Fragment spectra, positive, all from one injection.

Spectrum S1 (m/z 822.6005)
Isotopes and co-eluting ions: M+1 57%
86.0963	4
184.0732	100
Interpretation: Ion formula C47H85NO8P+; adduct and structure open. Likely class: Glycerophospholipids. Confidence 0.99. RT = 789 s Collision energy 30.
Peak assignments: 184.0732 C5H15NO4P+

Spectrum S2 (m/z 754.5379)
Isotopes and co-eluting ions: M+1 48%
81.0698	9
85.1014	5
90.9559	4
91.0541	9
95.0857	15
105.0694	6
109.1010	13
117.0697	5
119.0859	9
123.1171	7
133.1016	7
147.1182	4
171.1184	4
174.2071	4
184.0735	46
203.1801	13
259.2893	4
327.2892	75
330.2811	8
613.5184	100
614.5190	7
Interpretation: Ion formula C42H77NO8P+; adduct and structure open. Likely class: Glycerophospholipids. Confidence 1.00. RT = 780 s Collision energy 30.
Peak assignments: 613.5184 C40H69O4+ loss of C2H8NO4P; 327.2892 C20H39O3+; 184.0735 C5H15NO4P+; 133.1016 C10H13+; 123.1171 C9H15+; 119.0859 C9H11+; 117.0697 C9H9+; 109.1010 C8H13+; 105.0694 C8H9+; 95.0857 C7H11+; 91.0541 C7H7+; 85.1014 C6H13+; 81.0698 C6H9+

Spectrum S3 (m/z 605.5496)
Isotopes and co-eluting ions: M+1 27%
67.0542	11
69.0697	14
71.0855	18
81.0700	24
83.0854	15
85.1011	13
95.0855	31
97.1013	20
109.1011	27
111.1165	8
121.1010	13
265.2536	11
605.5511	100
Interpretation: Best ion formula, uncertain: C39H73O4+. Confidence 0.83. RT = 787 s Collision energy 30.
Peak assignments: 605.5511 precursor; 121.1010 C9H13+; 111.1165 C8H15+; 109.1011 C8H13+; 97.1013 C7H13+; 95.0855 C7H11+; 85.1011 C6H13+; 83.0854 C6H11+; 81.0700 C6H9+; 71.0855 C5H11+; 69.0697 C5H9+; 67.0542 C5H7+

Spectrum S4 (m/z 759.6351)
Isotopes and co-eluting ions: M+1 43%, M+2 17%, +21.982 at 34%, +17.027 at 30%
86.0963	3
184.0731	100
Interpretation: Ion C43H88N2O6P+, likely [M+H]+ of C43H87N2O6P; structure open. Likely class: Sphingolipids. Confidence 0.99. RT = 762 s Collision energy 30.
Peak assignments: 184.0731 C5H15NO4P+

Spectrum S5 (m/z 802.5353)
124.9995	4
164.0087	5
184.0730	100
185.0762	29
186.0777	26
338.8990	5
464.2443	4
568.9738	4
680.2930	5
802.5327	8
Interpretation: Ion formula C44H78NNaO8P+; adduct and structure open. Another ion of the same compound would help confirm this. Confidence 0.98. RT = 772 s Collision energy 30.
Peak assignments: 802.5327 precursor; 164.0087 C2H8NNaO4P+

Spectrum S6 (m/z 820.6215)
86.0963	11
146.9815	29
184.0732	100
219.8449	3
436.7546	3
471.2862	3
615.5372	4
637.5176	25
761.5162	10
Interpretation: Ion C48H87NO7P+, likely [M+H]+ of C48H86NO7P; structure open. Confidence 0.93. RT = 805 s Collision energy 30.
Peak assignments: 637.5176 C42H69O4+ loss of C6H18NO3P; 184.0732 C5H15NO4P+; 86.0963 C5H12N+

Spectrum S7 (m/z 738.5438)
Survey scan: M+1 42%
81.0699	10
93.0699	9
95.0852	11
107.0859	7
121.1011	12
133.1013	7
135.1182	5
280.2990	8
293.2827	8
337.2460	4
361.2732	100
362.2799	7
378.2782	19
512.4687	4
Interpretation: Ion formula C42H77NO7P+; adduct and structure open. Confidence 1.00. RT = 811 s Collision energy 30.
Peak assignments: 378.2782 C26H36NO+; 361.2732 C23H37O3+; 293.2827 C20H37O+; 280.2990 C19H38N+; 133.1013 C10H13+; 121.1011 C9H13+; 107.0859 C8H11+; 95.0852 C7H11+; 93.0699 C7H9+; 81.0699 C6H9+

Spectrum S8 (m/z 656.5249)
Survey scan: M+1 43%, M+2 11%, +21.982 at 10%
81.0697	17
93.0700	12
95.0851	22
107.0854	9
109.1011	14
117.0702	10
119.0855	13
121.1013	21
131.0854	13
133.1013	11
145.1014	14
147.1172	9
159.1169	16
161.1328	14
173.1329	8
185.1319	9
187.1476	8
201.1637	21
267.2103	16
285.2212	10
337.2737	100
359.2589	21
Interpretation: C41H66O5, [M+NH4]+: DG 18:2_20:5 or an isomer (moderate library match). (diacylglycerol). RT = 749 s Collision energy 30.
Peak assignments: 337.2737 C21H37O3+; 285.2212 C20H29O+; 267.2103 C20H27+; 201.1637 C15H21+; 187.1476 C14H19+; 185.1319 C14H17+; 173.1329 C13H17+; 161.1328 C12H17+; 159.1169 C12H15+; 147.1172 C11H15+; 145.1014 C11H13+; 133.1013 C10H13+; 131.0854 C10H11+; 121.1013 C9H13+; 119.0855 C9H11+; 117.0702 C9H9+; 109.1011 C8H13+; 107.0854 C8H11+; 95.0851 C7H11+; 93.0700 C7H9+

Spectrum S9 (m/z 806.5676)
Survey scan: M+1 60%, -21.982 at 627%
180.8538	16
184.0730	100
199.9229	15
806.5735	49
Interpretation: Ion formula C44H82NNaO8P+; adduct and structure open. Likely class: Glycerophospholipids. Another ion of the same compound would help confirm this. Confidence 0.97. RT = 813 s Collision energy 30.

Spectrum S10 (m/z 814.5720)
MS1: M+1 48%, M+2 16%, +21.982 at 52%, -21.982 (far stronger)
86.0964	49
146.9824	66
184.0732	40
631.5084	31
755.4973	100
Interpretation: [M+Na]+ of PC O-38:6, C46H82NO7P. Confidence 0.90. RT = 779 s Collision energy 30.
Peak assignments: 755.4973 C43H73NaO7P+ loss of C3H9N; 631.5084 C43H67O3+ loss of C3H15NNaO4P; 146.9824 C2H5NaO4P+; 86.0964 C5H12N+

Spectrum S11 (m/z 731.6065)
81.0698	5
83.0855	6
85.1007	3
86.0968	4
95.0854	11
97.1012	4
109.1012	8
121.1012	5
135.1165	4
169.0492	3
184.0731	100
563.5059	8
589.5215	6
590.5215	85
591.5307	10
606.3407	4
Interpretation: Ion formula C41H84N2O6P+; adduct and structure open. Likely class: Sphingolipids. Confidence 1.00. RT = 762 s Collision energy 30.
Peak assignments: 184.0731 C5H15NO4P+; 121.1012 C9H13+; 109.1012 C8H13+; 95.0854 C7H11+; 83.0855 C6H11+; 81.0698 C6H9+

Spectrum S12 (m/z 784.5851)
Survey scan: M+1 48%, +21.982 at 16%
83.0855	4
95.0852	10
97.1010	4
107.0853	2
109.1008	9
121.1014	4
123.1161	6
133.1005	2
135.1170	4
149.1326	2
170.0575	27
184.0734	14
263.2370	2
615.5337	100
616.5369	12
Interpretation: Ion C44H83NO8P+, likely [M+H]+ of C44H82NO8P; structure open. Likely class: Glycerophospholipids. Confidence 0.98. RT = 812 s Collision energy 30.
Peak assignments: 615.5337 C40H71O4+ loss of C4H12NO4P; 184.0734 C5H15NO4P+; 170.0575 C4H13NO4P+; 135.1170 C10H15+; 123.1161 C9H15+; 121.1014 C9H13+; 109.1008 C8H13+; 95.0852 C7H11+; 83.0855 C6H11+
Chance of each structure for C44H82NO8P [M+H]+: 10% CCCCCC=CCC=CCCCCCCCC(=O)OCC(COP(=O)(O)OCCN(C)C)OC(=O)CCCCCCCCC=CCCCCCCCC (in silico); 90% none of these

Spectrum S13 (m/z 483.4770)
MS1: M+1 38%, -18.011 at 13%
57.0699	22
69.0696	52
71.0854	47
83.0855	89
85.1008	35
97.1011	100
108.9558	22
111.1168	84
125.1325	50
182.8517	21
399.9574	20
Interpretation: Ion C31H63O3+, likely [M+H]+ of C31H62O3; structure open. Confidence 0.84. RT = 746 s Collision energy 30.
Peak assignments: 125.1325 C9H17+; 111.1168 C8H15+; 97.1011 C7H13+; 85.1008 C6H13+; 83.0855 C6H11+; 71.0854 C5H11+; 69.0696 C5H9+; 57.0699 C4H9+
Chance of each structure for C31H62O3 [M+H]+: 14% CC(=O)OCCCCCCCCCCCCCCCCCCCCCCCCCCCCCO (in silico); 4% 3-hydroxy-2,4-dimethylheptacosyl acetate, CCCCCCCCCCCCCCCCCCCCCCCC(C)C(O)C(C)COC(C)=O; 82% none of these

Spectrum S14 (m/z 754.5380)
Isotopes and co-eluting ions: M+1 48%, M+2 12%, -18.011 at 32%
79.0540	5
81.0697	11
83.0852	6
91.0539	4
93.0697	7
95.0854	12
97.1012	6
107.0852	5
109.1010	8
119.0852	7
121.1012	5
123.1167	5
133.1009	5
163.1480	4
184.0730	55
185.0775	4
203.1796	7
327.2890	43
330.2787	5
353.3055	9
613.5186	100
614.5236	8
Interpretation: Ion formula C42H77NO8P+; adduct and structure open. Likely class: Glycerophospholipids. Confidence 1.00. RT = 749 s Collision energy 30.
Peak assignments: 613.5186 C40H69O4+ loss of C2H8NO4P; 330.2787 C22H36NO+; 327.2890 C20H39O3+; 203.1796 C15H23+; 184.0730 C5H15NO4P+; 163.1480 C12H19+; 133.1009 C10H13+; 123.1167 C9H15+; 121.1012 C9H13+; 119.0852 C9H11+; 109.1010 C8H13+; 107.0852 C8H11+; 97.1012 C7H13+; 95.0854 C7H11+; 93.0697 C7H9+; 91.0539 C7H7+; 83.0852 C6H11+; 81.0697 C6H9+; 79.0540 C6H7+

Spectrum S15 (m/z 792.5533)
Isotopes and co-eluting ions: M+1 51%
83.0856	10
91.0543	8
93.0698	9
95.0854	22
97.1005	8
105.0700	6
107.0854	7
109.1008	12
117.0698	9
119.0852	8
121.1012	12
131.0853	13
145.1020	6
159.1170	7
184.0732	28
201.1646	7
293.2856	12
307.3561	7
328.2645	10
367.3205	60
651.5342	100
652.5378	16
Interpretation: Ion formula C45H79NO8P+; adduct and structure open. Confidence 1.00. RT = 754 s Collision energy 30.
Peak assignments: 651.5342 C43H71O4+ loss of C2H8NO4P; 367.3205 C23H43O3+; 184.0732 C5H15NO4P+; 159.1170 C12H15+; 131.0853 C10H11+; 121.1012 C9H13+; 119.0852 C9H11+; 117.0698 C9H9+; 109.1008 C8H13+; 107.0854 C8H11+; 105.0700 C8H9+; 97.1005 C7H13+; 95.0854 C7H11+; 93.0698 C7H9+; 91.0543 C7H7+; 83.0856 C6H11+

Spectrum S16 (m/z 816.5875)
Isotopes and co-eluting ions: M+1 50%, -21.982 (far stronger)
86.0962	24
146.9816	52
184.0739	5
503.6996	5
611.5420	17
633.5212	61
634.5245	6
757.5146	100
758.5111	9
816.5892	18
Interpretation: Ion C46H84NNaO7P+, likely [M+Na]+ of C46H84NO7P; structure open. Likely class: Glycerophospholipids. Confidence 0.93. RT = 806 s Collision energy 30.
Peak assignments: 816.5892 precursor; 757.5146 C43H75NaO7P+ loss of C3H9N; 611.5420 C44H69N+•; 146.9816 C2H5NaO4P+; 86.0962 C5H12N+

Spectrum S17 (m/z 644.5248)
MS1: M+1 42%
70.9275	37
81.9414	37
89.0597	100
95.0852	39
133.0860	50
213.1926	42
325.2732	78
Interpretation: Best ion formula, uncertain: C40H70NO5+. RT = 770 s Collision energy 30.
Peak assignments: 325.2732 C20H37O3+; 95.0852 C7H11+

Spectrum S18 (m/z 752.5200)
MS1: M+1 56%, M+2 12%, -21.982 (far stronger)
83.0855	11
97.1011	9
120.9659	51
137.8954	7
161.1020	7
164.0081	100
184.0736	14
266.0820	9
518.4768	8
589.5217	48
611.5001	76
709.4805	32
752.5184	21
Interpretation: Ion formula C40H76NNaO8P+; adduct and structure open. Likely class: Glycerophospholipids. Confidence 0.97. RT = 798 s Collision energy 30.
Peak assignments: 752.5184 precursor; 518.4768 C30H64NO5+; 164.0081 C2H8NNaO4P+; 97.1011 C7H13+; 83.0855 C6H11+

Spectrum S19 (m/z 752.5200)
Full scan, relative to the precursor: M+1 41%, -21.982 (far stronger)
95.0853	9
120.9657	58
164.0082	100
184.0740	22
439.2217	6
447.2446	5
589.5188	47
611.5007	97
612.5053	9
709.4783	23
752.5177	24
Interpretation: Ion formula C40H76NNaO8P+; adduct and structure open. Likely class: Glycerophospholipids. Confidence 0.97. RT = 774 s Collision energy 30.
Peak assignments: 752.5177 precursor; 709.4783 C38H71NaO8P+ loss of C2H5N; 589.5188 C38H69O4+ loss of C2H7NNaO4P; 439.2217 C21H37NaO6P+; 164.0082 C2H8NNaO4P+; 95.0853 C7H11+

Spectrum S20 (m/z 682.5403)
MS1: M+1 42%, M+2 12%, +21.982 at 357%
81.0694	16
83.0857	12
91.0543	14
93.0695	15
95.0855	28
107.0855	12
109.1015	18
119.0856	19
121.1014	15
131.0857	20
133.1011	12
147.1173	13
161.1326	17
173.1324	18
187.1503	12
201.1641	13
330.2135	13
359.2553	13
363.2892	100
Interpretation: Best ion formula, uncertain: C43H72NO5+. RT = 787 s Collision energy 30.
Peak assignments: 363.2892 C23H39O3+; 201.1641 C15H21+; 173.1324 C13H17+; 161.1326 C12H17+; 147.1173 C11H15+; 133.1011 C10H13+; 131.0857 C10H11+; 121.1014 C9H13+; 119.0856 C9H11+; 109.1015 C8H13+; 107.0855 C8H11+; 95.0855 C7H11+; 93.0695 C7H9+; 91.0543 C7H7+; 83.0857 C6H11+; 81.0694 C6H9+

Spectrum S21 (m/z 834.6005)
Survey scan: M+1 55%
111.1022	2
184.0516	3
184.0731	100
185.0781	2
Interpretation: phosphatidylcholine; PC 40:6; C48H84NO8P; [M+H]+. RT = 743 s Collision energy 30.
Peak assignments: 184.0731 C5H15NO4P+

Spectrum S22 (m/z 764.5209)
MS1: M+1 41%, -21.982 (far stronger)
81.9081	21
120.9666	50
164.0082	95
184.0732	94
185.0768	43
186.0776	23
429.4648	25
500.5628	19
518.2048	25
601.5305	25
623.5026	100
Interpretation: Ion formula C41H76NNaO8P+; adduct and structure open. Likely class: Glycerophospholipids. Confidence 0.96. RT = 800 s Collision energy 30.
Peak assignments: 623.5026 C37H70NO4P+•; 601.5305 C36H74O4P+ loss of C5H2NNaO4; 164.0082 C2H8NNaO4P+

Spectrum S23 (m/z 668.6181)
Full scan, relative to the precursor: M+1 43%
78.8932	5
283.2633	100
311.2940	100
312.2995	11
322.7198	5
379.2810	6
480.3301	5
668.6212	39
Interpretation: Best ion formula, uncertain: C41H82NO5+. RT = 746 s Collision energy 30.
Peak assignments: 668.6212 precursor; 311.2940 C20H39O2+; 283.2633 C18H35O2+

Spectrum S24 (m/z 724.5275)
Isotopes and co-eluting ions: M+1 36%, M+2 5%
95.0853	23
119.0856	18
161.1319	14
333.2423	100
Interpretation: Ion formula C41H75NO7P+; adduct and structure open. Likely class: Glycerophospholipids. Confidence 0.97. RT = 771 s Collision energy 30.
Peak assignments: 333.2423 C21H33O3+; 161.1319 C12H17+; 119.0856 C9H11+; 95.0853 C7H11+

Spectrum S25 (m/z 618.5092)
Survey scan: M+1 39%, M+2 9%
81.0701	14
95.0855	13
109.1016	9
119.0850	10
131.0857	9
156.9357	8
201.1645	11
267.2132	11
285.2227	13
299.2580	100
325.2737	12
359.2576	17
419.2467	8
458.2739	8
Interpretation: Best ion formula, uncertain: C38H68NO5+. RT = 760 s Collision energy 30.
Peak assignments: 359.2576 C23H35O3+; 325.2737 C20H37O3+; 299.2580 C18H35O3+; 131.0857 C10H11+; 119.0850 C9H11+; 109.1016 C8H13+; 95.0855 C7H11+; 81.0701 C6H9+

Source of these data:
Instrument: Thermo Orbitrap ID-X Tribrid
Run type: pooled QC
Method: positive mode lipidomics, C18
This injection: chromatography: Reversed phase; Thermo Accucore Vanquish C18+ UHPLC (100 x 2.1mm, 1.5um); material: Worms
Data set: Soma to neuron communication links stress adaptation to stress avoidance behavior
